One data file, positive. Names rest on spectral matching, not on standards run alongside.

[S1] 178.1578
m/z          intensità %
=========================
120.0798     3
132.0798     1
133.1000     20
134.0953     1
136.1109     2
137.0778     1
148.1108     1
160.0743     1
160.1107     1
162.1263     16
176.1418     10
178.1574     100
C12H20N+; most likely C12H19N as [M+H]+. No structure assigned. Likely class: Benzene and substituted derivatives. Elutes at 146 s.
Ranked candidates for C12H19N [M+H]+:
  2,6-Diisopropylaniline, CC(C)c1cccc(C(C)C)c1N, p=0.31
  something else, p=0.69

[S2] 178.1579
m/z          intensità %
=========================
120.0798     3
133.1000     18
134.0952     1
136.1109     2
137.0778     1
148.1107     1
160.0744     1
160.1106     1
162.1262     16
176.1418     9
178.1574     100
C12H20N+; most likely C12H19N as [M+H]+. No structure assigned. Likely class: Benzene and substituted derivatives. Elutes at 153 s.
Ranked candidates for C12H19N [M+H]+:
  2,6-Diisopropylaniline, CC(C)c1cccc(C(C)C)c1N, p=0.31
  something else, p=0.69

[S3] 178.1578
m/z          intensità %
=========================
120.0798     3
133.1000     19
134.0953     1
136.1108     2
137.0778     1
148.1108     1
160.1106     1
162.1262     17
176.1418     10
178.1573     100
C12H20N+; most likely C12H19N as [M+H]+. No structure assigned. Likely class: Benzene and substituted derivatives. Elutes at 159 s.
Ranked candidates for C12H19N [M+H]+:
  2,6-Diisopropylaniline, CC(C)c1cccc(C(C)C)c1N, p=0.31
  something else, p=0.69

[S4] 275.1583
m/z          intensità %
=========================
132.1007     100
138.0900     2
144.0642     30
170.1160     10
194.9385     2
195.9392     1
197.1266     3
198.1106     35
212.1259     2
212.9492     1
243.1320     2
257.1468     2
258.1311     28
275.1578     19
C12H23N2O5+; most likely C12H22N2O5 as [M+H]+. No structure assigned. Likely class: Carboxylic acids and derivatives. Elutes at 164 s.

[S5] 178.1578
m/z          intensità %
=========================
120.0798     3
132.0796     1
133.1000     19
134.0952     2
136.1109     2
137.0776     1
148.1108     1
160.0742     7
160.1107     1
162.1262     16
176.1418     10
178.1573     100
C12H20N+; most likely C12H19N as [M+H]+. No structure assigned. Likely class: Benzene and substituted derivatives. Elutes at 165 s.
Ranked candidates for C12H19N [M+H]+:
  2,6-Diisopropylaniline, CC(C)c1cccc(C(C)C)c1N, p=0.30
  something else, p=0.70

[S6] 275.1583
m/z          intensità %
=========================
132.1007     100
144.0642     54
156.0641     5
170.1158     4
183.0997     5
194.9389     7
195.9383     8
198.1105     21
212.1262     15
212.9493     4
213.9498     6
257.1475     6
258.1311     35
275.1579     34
C12H23N2O5+; most likely C12H22N2O5 as [M+H]+. No structure assigned. Likely class: Carboxylic acids and derivatives. Elutes at 171 s.

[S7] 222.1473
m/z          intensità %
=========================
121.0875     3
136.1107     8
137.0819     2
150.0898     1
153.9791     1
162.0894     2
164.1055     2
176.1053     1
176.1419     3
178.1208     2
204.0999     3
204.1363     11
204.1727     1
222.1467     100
Ion formula C13H20NO2+; adduct and structure open. Elutes at 171 s.

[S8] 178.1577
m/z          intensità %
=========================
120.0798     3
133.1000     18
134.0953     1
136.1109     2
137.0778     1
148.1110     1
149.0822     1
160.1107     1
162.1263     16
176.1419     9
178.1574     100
C12H20N+; most likely C12H19N as [M+H]+. No structure assigned. Likely class: Benzene and substituted derivatives. Elutes at 172 s.
Ranked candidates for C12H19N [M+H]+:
  2,6-Diisopropylaniline, CC(C)c1cccc(C(C)C)c1N, p=0.31
  something else, p=0.69

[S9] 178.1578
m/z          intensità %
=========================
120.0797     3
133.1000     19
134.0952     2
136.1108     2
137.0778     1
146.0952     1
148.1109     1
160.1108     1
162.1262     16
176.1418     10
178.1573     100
C12H20N+; most likely C12H19N as [M+H]+. No structure assigned. Likely class: Benzene and substituted derivatives. Elutes at 178 s.
Ranked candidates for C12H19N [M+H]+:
  2,6-Diisopropylaniline, CC(C)c1cccc(C(C)C)c1N, p=0.31
  something else, p=0.69

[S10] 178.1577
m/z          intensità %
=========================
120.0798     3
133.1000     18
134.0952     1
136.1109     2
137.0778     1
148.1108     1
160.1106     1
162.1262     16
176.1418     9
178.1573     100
C12H20N+; most likely C12H19N as [M+H]+. No structure assigned. Likely class: Benzene and substituted derivatives. Elutes at 185 s.
Ranked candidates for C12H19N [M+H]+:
  2,6-Diisopropylaniline, CC(C)c1cccc(C(C)C)c1N, p=0.31
  something else, p=0.69

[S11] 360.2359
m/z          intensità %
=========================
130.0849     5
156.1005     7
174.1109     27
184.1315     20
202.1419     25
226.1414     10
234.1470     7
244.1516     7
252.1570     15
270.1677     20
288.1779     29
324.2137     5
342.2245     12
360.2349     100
C18H34NO6+; most likely C18H33NO6 as [M+H]+. No structure assigned. Elutes at 189 s.

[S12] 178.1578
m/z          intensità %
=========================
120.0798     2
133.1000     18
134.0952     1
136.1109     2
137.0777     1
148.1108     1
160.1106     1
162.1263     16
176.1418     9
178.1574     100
C12H20N+; most likely C12H19N as [M+H]+. No structure assigned. Likely class: Benzene and substituted derivatives. Elutes at 191 s.
Ranked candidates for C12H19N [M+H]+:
  2,6-Diisopropylaniline, CC(C)c1cccc(C(C)C)c1N, p=0.31
  something else, p=0.69

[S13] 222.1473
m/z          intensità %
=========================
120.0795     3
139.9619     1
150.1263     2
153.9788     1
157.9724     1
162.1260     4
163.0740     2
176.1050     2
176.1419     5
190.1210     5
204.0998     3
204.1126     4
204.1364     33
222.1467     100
Ion formula C13H20NO2+; adduct and structure open. Elutes at 192 s.

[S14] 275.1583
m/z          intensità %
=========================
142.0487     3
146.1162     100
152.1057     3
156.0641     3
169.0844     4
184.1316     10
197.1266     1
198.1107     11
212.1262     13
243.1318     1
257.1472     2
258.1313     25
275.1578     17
C12H23N2O5+; most likely C12H22N2O5 as [M+H]+. No structure assigned. Likely class: Carboxylic acids and derivatives. Elutes at 193 s.

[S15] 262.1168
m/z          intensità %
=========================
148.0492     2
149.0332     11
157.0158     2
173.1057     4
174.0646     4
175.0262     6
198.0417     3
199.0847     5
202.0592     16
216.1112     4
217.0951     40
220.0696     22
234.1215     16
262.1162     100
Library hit: Imazapyr; C13H15N3O3; [M+H]+; CC(C)C1(C)N=C(c2ncccc2C(=O)O)NC1=O. Elutes at 197 s.

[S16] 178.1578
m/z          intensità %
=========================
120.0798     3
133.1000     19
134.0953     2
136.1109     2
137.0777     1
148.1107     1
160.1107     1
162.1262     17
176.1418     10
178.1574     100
C12H20N+; most likely C12H19N as [M+H]+. No structure assigned. Likely class: Benzene and substituted derivatives. Elutes at 197 s.
Ranked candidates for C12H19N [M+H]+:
  2,6-Diisopropylaniline, CC(C)c1cccc(C(C)C)c1N, p=0.31
  something else, p=0.69

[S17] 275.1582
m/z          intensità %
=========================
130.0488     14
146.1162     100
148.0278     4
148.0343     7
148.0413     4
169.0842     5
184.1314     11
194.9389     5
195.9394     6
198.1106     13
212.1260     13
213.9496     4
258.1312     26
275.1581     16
C12H23N2O5+; most likely C12H22N2O5 as [M+H]+. No structure assigned. Likely class: Carboxylic acids and derivatives. Elutes at 199 s.

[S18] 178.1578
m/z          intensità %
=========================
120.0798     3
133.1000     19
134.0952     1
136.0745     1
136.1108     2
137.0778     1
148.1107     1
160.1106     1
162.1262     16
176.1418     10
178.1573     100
C12H20N+; most likely C12H19N as [M+H]+. No structure assigned. Likely class: Benzene and substituted derivatives. Elutes at 203 s.
Ranked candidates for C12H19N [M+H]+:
  2,6-Diisopropylaniline, CC(C)c1cccc(C(C)C)c1N, p=0.31
  something else, p=0.69

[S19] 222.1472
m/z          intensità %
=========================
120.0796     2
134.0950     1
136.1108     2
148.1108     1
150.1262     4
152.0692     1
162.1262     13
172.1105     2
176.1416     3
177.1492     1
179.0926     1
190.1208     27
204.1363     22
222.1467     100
Ion formula C13H20NO2+; adduct and structure open. Elutes at 205 s.

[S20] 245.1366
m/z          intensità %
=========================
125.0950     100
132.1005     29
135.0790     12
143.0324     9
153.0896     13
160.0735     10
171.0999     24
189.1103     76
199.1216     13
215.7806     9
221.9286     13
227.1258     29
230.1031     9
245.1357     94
Ion formula C12H21O5+; adduct and structure open. Elutes at 208 s.

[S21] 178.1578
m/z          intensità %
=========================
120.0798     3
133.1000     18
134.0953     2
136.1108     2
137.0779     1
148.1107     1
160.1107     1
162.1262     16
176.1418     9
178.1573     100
C12H20N+; most likely C12H19N as [M+H]+. No structure assigned. Likely class: Benzene and substituted derivatives. Elutes at 210 s.
Ranked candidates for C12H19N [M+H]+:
  2,6-Diisopropylaniline, CC(C)c1cccc(C(C)C)c1N, p=0.31
  something else, p=0.69

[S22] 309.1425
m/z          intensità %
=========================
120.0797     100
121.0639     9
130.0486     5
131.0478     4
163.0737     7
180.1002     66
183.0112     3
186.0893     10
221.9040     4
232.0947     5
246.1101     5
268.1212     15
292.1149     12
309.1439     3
C15H21N2O5+; most likely C15H20N2O5 as [M+H]+. No structure assigned. Likely class: Carboxylic acids and derivatives. Elutes at 214 s.
Ranked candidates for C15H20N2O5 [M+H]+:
  COC(=O)C(Cc1ccccc1)NC(=O)CCC(N)C(=O)O (in silico), p=0.23
  something else, p=0.77

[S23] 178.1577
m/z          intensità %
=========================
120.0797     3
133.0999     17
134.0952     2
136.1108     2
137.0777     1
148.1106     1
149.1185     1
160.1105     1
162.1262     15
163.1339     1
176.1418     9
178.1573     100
C12H20N+; most likely C12H19N as [M+H]+. No structure assigned. Likely class: Benzene and substituted derivatives. Elutes at 216 s.
Ranked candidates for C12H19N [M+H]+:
  2,6-Diisopropylaniline, CC(C)c1cccc(C(C)C)c1N, p=0.31
  something else, p=0.69

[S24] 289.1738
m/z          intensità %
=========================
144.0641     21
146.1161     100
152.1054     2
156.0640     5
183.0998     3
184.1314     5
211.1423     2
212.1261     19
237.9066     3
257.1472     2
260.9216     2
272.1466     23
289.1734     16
C13H25N2O5+; most likely C13H24N2O5 as [M+H]+. No structure assigned. Likely class: Carboxylic acids and derivatives. Elutes at 217 s.
Ranked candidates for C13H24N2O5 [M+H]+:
  COC(=O)C(N)CCC(=O)NC(CC(C)C)C(=O)OC (in silico), p=0.12
  something else, p=0.88

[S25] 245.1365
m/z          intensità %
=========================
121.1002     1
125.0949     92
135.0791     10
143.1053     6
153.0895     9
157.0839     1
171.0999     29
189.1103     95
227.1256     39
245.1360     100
Ion formula C12H21O5+; adduct and structure open. Elutes at 220 s.

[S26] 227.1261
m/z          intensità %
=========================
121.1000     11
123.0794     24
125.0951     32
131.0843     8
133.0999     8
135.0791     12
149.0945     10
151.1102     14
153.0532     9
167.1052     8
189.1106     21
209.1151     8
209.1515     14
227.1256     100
Ion formula C12H19O4+; adduct and structure open. Elutes at 222 s.

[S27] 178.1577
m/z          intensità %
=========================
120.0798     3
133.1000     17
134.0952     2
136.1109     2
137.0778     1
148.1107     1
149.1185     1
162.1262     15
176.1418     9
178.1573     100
C12H20N+; most likely C12H19N as [M+H]+. No structure assigned. Likely class: Benzene and substituted derivatives. Elutes at 222 s.
Ranked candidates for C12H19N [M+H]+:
  2,6-Diisopropylaniline, CC(C)c1cccc(C(C)C)c1N, p=0.31
  something else, p=0.69

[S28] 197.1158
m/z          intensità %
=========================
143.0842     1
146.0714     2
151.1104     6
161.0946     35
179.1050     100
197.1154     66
Ion formula C11H17O3+; adduct and structure open. Elutes at 229 s.

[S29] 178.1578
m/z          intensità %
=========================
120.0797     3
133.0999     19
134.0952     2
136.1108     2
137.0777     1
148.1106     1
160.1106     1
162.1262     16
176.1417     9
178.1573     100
C12H20N+; most likely C12H19N as [M+H]+. No structure assigned. Likely class: Benzene and substituted derivatives. Elutes at 229 s.
Ranked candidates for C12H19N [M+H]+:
  2,6-Diisopropylaniline, CC(C)c1cccc(C(C)C)c1N, p=0.31
  something else, p=0.69

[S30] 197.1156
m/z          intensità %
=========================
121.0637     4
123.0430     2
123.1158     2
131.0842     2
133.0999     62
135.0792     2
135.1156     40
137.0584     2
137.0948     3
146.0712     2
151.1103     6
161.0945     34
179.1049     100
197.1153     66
Level 3: C11H16O3 | [M+H]+ | Loliolide or isomer | C1(O)CC(C)(C)C2=CC(=O)OC2(C)C1. Class: Benzofurans. Elutes at 235 s.

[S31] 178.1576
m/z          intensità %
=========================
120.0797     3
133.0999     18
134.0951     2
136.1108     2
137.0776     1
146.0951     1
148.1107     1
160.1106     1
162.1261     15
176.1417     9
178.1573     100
C12H20N+; most likely C12H19N as [M+H]+. No structure assigned. Likely class: Benzene and substituted derivatives. Elutes at 235 s.
Ranked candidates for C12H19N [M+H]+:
  2,6-Diisopropylaniline, CC(C)c1cccc(C(C)C)c1N, p=0.31
  something else, p=0.69

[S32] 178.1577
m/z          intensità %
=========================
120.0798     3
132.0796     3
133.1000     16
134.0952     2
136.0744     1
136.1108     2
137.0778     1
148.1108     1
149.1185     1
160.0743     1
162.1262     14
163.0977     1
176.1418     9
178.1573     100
C12H20N+; most likely C12H19N as [M+H]+. No structure assigned. Likely class: Benzene and substituted derivatives. Elutes at 241 s.
Ranked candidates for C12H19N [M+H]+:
  2,6-Diisopropylaniline, CC(C)c1cccc(C(C)C)c1N, p=0.31
  something else, p=0.69

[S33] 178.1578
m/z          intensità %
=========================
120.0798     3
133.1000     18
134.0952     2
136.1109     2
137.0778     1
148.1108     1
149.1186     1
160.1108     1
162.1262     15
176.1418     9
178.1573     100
Ion formula C12H20N+; adduct and structure open. Likely class: Benzene and substituted derivatives. Elutes at 247 s.

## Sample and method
Instrument: Orbitrap Fusion
Preparation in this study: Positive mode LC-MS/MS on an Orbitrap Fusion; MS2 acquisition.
Method: positive mode, MS2, Orbitrap Fusion
Title: DOM Interlab-LCMS 2021 - lab20
